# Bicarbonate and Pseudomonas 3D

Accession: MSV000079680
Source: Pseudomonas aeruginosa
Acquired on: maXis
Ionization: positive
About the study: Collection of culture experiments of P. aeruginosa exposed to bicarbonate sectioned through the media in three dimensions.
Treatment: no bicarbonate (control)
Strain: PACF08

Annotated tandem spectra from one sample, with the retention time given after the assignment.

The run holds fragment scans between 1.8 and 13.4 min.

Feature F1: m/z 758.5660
184.075	100	C12H10NO+
758.571	25	precursor
371.164	10
124.999	9	C2H6O4P+
645.111	9
434.244	9
143.072	8
352.248	8	C20H34NO4+
367.242	8
281.046	8
397.222	7
185.079	7
199.142	7
291.179	7
476.266	7
229.118	7	C8H22O5P+
401.193	7
586.262	7
515.099	7
650.225	7
479.893	6
511.195	6
Result: [M+H]+ of PC 34:2, C42H80NO8P (rule-based lipid annotation). Only the total of carbons and double bonds is known. tR 6.7 min.

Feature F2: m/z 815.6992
184.074	100
124.998	12	C4HN2O3+
185.076	10
184.103	5
419.311	5
186.072	5
379.293	5
813.515	4
811.602	4
184.113	4
463.270	4
698.575	4
133.086	3
403.390	3
134.088	3
86.098	3
341.303	3
427.954	3
313.144	3
376.294	3
344.343	3
417.296	3
Result: [M+H]+ of SM 42:1;O2, C47H95N2O6P (rule-based lipid annotation). Only the total of carbons and double bonds is known. tR 8.7 min.

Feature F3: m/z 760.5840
184.074	100	C5H15NO4P+
185.083	20	C12H11NO+•
175.133	13	C9H19O3+
286.820	12
760.574	12
125.006	12
406.066	12
260.165	12	C16H22NO2+
85.101	11	C6H13+
449.339	11	C24H50O5P+
181.080	11
236.072	11
278.191	11	C20H24N+
249.099	10	C13H15NO4+•
222.923	10
264.893	10
177.108	9
221.146	9
702.738	9
557.473	9
225.883	9
371.157	9
Result: Level 3: PC 34:1 | C42H82NO8P | [M+H]+. tR 12.1 min.

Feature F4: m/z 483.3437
412.285	100	C26H38NO3+ loss of H9NO3
337.251	72	C24H33O+
413.289	44
158.078	27
227.145	25
338.260	25	C24H34O+•
430.301	24
143.083	23
319.238	20	C19H31N2O2+
213.168	19
320.246	16	C19H32N2O2+•
209.133	15	C16H17+
211.149	14	C16H19+
227.183	14
105.071	14	C8H9+
414.291	13
161.133	13	C12H17+
293.230	12	C15H33O5+
279.219	11	C17H29NO2+•
109.005	10
253.199	10
159.113	10	C7H15N2O2+
Result: glycocholic acid, CC(CCC(=O)NCC(=O)O)C1CCC2C3C(O)CC4CC(O)CCC4(C)C3CC(O)C12C or a close isomer (C26H43NO6, [M+NH4]+). tR 5.0 min.
Chance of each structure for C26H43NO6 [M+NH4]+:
glycocholic acid, CC(CCC(=O)NCC(=O)O)C1CCC2C3C(O)CC4CC(O)CCC4(C)C3CC(O)C12C 0.24
CC(CCC(=O)NCC(=O)O)C1CCC2C3(O)CCC4CC(O)CCC4(C)C3CC(O)C12C 0.12
CC(CCC(=O)NCC(=O)O)C1CCC2C3CC(O)C4CC(O)CCC4(C)C3CC(O)C12C 0.06
glycohyocholic acid, CC(CCC(=O)NCC(=O)O)C1CCC2C3C(O)C(O)C4CC(O)CCC4(C)C3CCC12C 0.03
none of these 0.55

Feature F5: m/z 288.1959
288.196	100	precursor
175.063	82	C10H9NO2+•
188.070	28	C11H10NO2+
186.056	25
146.060	23	C9H8NO+
147.065	19
176.068	15
286.183	10
187.054	8
170.058	6
189.079	6
202.084	6
174.055	5	C10H8NO2+
109.073	5
148.073	5
123.082	5
201.082	5
214.091	5
147.092	4
269.148	4
171.115	4
159.065	4
Result: Ion formula C18H26NO2+; adduct and structure open. tR 7.9 min.

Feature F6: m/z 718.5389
577.516	100	C37H69O4+
578.519	56
184.074	52
579.530	23
347.252	20
211.100	17	C14H13NO+•
465.356	16	C28H49O5+
109.098	16
308.299	15
363.250	15	C22H35O4+
325.270	15
121.103	14
365.278	14	C19H42O4P+
654.226	14
204.081	14	C15H10N+
349.239	13
366.300	13	C22H40NO3+
393.261	13	C23H37O5+
579.581	13
361.276	13
575.509	13
313.067	13
Result: Ion formula C39H77NO8P+; adduct and structure open. tR 8.1 min.

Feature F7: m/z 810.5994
184.075	100	C12H10NO+
810.603	17	precursor
185.076	14
229.175	12
209.993	10
552.520	10
532.775	9
551.498	9
432.048	8
807.613	8
478.805	8
392.762	8
274.085	8
570.416	8	C28H61NO8P+
749.394	8
346.101	7
399.233	7	C28H31O2+
114.994	7
411.088	7
570.126	7
99.041	7
305.249	7	C20H33O2+
Result: Level 3: PC 38:4 | C46H84NO8P | [M+H]+. tR 8.1 min.
